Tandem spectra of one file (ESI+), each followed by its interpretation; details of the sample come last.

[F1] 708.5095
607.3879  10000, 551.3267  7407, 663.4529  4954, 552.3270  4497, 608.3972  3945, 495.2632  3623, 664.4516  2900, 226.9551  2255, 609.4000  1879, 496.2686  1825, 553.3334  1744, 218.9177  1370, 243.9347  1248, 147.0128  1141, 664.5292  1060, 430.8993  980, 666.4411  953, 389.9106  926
Not annotated. It comes off at 12.6 min.

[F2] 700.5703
264.2691  10000 = C18H34N+, 184.0726  7051, 265.2734  4810, 520.5087  2534 = C34H66NO2+, 166.0927  2311, 682.5579  1724 = C40H76NO7+, 256.2606  1500, 252.2669  1466 = C17H34N+, 172.0688  1431, 282.2820  1362, 87.9768  1190, 162.9031  1190, 168.0378  1172, 304.9816  1172, 165.0848  1138, 339.1596  1121, 508.6665  1121, 95.0866  1104 = C7H11+
Level 3: HexCer 18:1;O2/16:0 | C40H77NO8 | [M+H]+. It comes off at 10.8 min.

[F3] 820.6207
184.0738  10000, 820.6187  1937, 423.3378  1542, 763.5436  1268, 757.5126  1173, 761.5344  1132, 818.6147  1010, 362.3146  969, 703.4281  969, 328.9476  941, 549.8496  928, 302.0094  873, 571.0073  859, 285.9972  818, 182.9501  805, 759.5657  805 = C46H80O6P+, 476.6790  778, 781.6279  778
ether phosphatidylcholine; PC O-40:6; C48H86NO7P; [M+H]+. Only the total of carbons and double bonds is known. It comes off at 9.1 min.

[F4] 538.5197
264.2674  10000 = C18H34N+, 536.5778  8247, 282.2768  6978, 252.2669  3298 = C17H34N+, 265.2718  3037, 254.2788  1841, 236.2439  1823, 216.9239  1702, 299.3055  1597, 264.3102  1250, 94.0755  1215, 217.9260  1215, 258.8612  1215, 518.5779  1180, 175.0097  1163, 88.0719  1146, 278.1089  1129, 107.9677  1111
Lipid: Cer 18:1;O2/16:0 (C34H67NO3, [M+H]+). It comes off at 12.5 min.

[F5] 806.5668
184.0738  10000, 216.9173  1233, 226.9485  1125, 621.4765  1076, 749.4999  803, 362.9199  763, 186.2183  753, 230.1992  724, 556.9819  714, 270.0016  675, 410.8586  636, 200.9552  626, 289.9749  626, 477.9781  616, 536.7926  616, 621.5444  616 = C39H73O5+, 621.5890  616, 79.1109  607
Fragments are those of a phosphatidylcholine. Mass fits PC 38:6, C46H80NO8P, as [M+H]+. It comes off at 13.2 min.

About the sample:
Organism or sample type: Homo sapiens
MS platform: maXis
Sample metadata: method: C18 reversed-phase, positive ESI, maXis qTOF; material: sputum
Project: Cross Sectional CF Sputum Samples
Repository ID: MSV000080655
